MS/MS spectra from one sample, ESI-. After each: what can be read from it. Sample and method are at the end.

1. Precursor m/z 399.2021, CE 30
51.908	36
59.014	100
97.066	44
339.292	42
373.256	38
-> Composition C20H31O8-; not identified further. It comes off at 6.0 min.
Peaks: 59.014 C2H3O2-; 97.066 C6H9O-

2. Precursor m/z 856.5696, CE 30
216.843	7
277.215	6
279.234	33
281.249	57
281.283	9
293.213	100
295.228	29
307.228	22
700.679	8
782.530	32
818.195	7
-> [M+CH3COO]- of PC 36:4;O, C44H80NO9P. It comes off at 6.2 min.
Peaks: 281.249 C18H33O2-; 293.213 C18H29O3-; 295.228 C18H31O3-; 307.228 C19H31O3-

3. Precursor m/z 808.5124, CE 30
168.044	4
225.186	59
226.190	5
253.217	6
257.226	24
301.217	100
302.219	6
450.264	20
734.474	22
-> PC 14:1_20:5, C42H72NO8P, [M+CH3COO]-; phosphatidylcholine by its class-specific fragments. It comes off at 6.2 min.
Peaks: 168.044 C4H11NO4P-; 225.186 C14H25O2-; 253.217 C16H29O2-; 301.217 C20H29O2-

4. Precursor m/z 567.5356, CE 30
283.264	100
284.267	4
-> Composition C36H71O4-; not identified further. It comes off at 6.2 min.
Peaks: 283.264 C18H35O2-

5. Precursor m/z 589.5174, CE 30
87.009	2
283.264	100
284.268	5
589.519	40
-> Composition C36H70NaO4-; not identified further. Another ion of the same compound would help confirm this. It comes off at 6.2 min.
Peaks: 283.264 C18H35O2-; 589.519 C36H70NaO4- precursor

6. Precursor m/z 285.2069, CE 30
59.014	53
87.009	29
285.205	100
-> Composition C16H29O4-; not identified further. It comes off at 6.2 min.
Peaks: 59.014 C2H3O2-; 87.009 C3H3O3-; 285.205 C16H29O4- precursor

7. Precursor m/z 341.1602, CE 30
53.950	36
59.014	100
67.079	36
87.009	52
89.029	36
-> Composition C17H25O7-; not identified further. It comes off at 6.2 min.
Peaks: 59.014 C2H3O2-; 87.009 C3H3O3-

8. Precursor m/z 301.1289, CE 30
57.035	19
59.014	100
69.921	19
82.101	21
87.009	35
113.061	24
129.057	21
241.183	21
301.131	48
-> Composition C14H21O7-; not identified further. It comes off at 6.3 min.
Peaks: 57.035 C3H5O-; 59.014 C2H3O2-; 87.009 C3H3O3-; 113.061 C6H9O2-; 129.057 C6H9O3-; 301.131 C14H21O7- precursor

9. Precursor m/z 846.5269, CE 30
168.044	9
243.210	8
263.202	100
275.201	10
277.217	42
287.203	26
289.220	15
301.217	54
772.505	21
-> Composition C47H77NO10P-; not identified further. Likely class: Glycerophospholipids. It comes off at 6.3 min.
Peaks: 263.202 C17H27O2-; 275.201 C18H27O2-; 277.217 C18H29O2-; 301.217 C20H29O2-; 772.505 C45H73O8P-•

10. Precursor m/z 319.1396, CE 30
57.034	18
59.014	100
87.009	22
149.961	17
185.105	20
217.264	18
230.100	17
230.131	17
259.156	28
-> Composition C14H23O8-; not identified further. It comes off at 6.3 min.
Peaks: 57.034 C3H5O-; 59.014 C2H3O2-; 87.009 C3H3O3-

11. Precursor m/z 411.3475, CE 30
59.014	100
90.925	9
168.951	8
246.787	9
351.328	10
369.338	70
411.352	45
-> Composition C25H47O4-; not identified further. Likely class: Fatty Acyls. It comes off at 6.4 min.
Peaks: 59.014 C2H3O2-; 369.338 C23H45O3- (C2H2O lost); 411.352 C25H47O4- precursor

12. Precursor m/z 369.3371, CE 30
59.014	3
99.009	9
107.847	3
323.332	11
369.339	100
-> Composition C23H45O3-; not identified further. It comes off at 6.4 min.
Peaks: 59.014 C2H3O2-; 323.332 C22H43O- (CH2O2 lost); 369.339 C23H45O3- precursor

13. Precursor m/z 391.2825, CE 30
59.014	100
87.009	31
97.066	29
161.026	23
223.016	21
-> Composition C22H40NaO4-; not identified further. Another ion of the same compound would help confirm this. It comes off at 6.4 min.
Peaks: 59.014 C2H3O2-; 87.009 C3H3O3-; 97.066 C6H9O-

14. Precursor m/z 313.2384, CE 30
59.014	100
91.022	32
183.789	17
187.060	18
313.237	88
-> Composition C18H33O4-; not identified further. It comes off at 6.4 min.
Peaks: 59.014 C2H3O2-; 313.237 C18H33O4- precursor

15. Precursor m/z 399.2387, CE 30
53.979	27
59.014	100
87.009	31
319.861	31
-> Composition C21H35O7-; not identified further. It comes off at 6.4 min.
Peaks: 59.014 C2H3O2-; 87.009 C3H3O3-

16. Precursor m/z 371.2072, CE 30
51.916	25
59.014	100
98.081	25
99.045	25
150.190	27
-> Composition C19H31O7-; not identified further. It comes off at 6.4 min.
Peaks: 59.014 C2H3O2-; 99.045 C5H7O2-

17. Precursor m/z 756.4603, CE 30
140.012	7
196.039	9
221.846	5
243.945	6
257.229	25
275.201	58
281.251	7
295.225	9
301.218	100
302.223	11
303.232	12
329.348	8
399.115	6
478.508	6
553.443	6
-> Level 3: PE 18:4_20:5 | C43H68NO8P | [M-H]-. It comes off at 6.5 min.
Peaks: 140.012 C2H7NO4P-; 196.039 C5H11NO5P-; 275.201 C18H27O2-; 301.218 C20H29O2-; 303.232 C20H31O2-; 399.115 C25H20O3P-

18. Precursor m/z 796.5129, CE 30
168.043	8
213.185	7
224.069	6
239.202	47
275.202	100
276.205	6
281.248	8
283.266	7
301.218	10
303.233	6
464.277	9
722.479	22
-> Fragments are those of a phosphatidylcholine. Mass fits PC 15:1_18:4, C41H72NO8P, as [M+CH3COO]-. It comes off at 6.5 min.
Peaks: 168.043 C4H11NO4P-; 213.185 C13H25O2-; 224.069 C7H15NO5P-; 239.202 C15H27O2-; 275.202 C18H27O2-; 281.248 C18H33O2-; 301.218 C20H29O2-; 303.233 C20H31O2-; 464.277 C22H43NO7P-; 722.479 C40H69NO8P- (C3H6O2 lost)

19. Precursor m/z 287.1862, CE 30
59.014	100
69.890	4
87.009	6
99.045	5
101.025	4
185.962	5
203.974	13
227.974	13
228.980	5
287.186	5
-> Composition C15H27O5-; not identified further. Another ion of the same compound would help confirm this. It comes off at 6.5 min.
Peaks: 59.014 C2H3O2-; 87.009 C3H3O3-; 99.045 C5H7O2-; 287.186 C15H27O5- precursor

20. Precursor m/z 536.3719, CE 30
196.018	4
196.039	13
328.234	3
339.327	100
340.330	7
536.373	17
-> [M-H]- of LPE 22:0, C27H56NO7P (rule-based lipid annotation). The spectrum gives chain length, not branching or attachment site. It comes off at 6.5 min.
Peaks: 196.039 C5H11NO5P-; 339.327 C22H43O2-; 536.373 C27H55NO7P- precursor

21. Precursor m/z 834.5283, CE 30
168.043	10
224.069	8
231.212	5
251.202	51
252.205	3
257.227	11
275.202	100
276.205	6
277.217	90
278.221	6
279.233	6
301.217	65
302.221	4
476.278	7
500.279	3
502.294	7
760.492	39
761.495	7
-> Level 3: PC 36:7 | C44H74NO8P | [M+CH3COO]-. It comes off at 6.5 min.
Peaks: 168.043 C4H11NO4P-; 224.069 C7H15NO5P-; 231.212 C17H27-; 251.202 C16H27O2-; 257.227 C19H29-; 275.202 C18H27O2-; 277.217 C18H29O2-; 279.233 C18H31O2-; 301.217 C20H29O2-; 476.278 C23H43NO7P-; 502.294 C25H45NO7P-; 760.492 C43H71NO8P- (C3H6O2 lost)

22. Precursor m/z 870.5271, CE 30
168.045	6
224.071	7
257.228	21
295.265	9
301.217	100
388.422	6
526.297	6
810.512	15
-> Fragments are those of a phosphatidylcholine. Mass fits PC 20:5_20:5, C48H76NO8P, as [M+HCOO]-. It comes off at 6.6 min.
Peaks: 168.045 C11H6NO-; 224.071 C14H10NO2-; 257.228 C19H29-; 295.265 C19H35O2-; 301.217 C20H29O2-

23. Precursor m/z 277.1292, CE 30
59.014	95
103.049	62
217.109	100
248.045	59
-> Composition C12H21O7-; not identified further. It comes off at 6.6 min.
Peaks: 59.014 C2H3O2-; 217.109 C10H17O5- (C2H4O2 lost)

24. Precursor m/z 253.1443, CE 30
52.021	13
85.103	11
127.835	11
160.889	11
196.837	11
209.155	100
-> Ion C14H21O4-, likely [M-H]- of C14H22O4; structure open. It comes off at 6.6 min.
Peaks: 85.103 C6H13-; 209.155 C13H21O2- (CO2 lost)
Ranked candidates for C14H22O4 [M-H]-: 26% C=C1C(=O)OC(CCCCCCCC)C1C(=O)O; 3% 4-methyl-2-octyl-5-oxo-2H-furan-3-carboxylic acid, CCCCCCCCC1OC(=O)C(C)=C1C(=O)O; 71% none of these

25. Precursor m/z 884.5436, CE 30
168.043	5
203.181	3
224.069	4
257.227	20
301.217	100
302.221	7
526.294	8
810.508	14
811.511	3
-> Lipid: PC 20:5_20:5 (C48H76NO8P, [M+CH3COO]-). It comes off at 6.6 min.
Peaks: 168.043 C4H11NO4P-; 257.227 C19H29-; 301.217 C20H29O2-; 526.294 C27H45NO7P-; 810.508 C47H73NO8P- (C3H6O2 lost)

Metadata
Organism or sample type: Caenorhabditis elegans
Instrument: Thermo Orbitrap ID-X Tribrid
Sample: material: whole worms (day 1 adults); genotype: osm-8(dr170) ptr-23(dr180) double mutant; medium: NGM plates with OP50, 51 mM NaCl; time: day 1 adult; method: negative mode lipidomics, C18; sample source: C.Elegans tissue
Study: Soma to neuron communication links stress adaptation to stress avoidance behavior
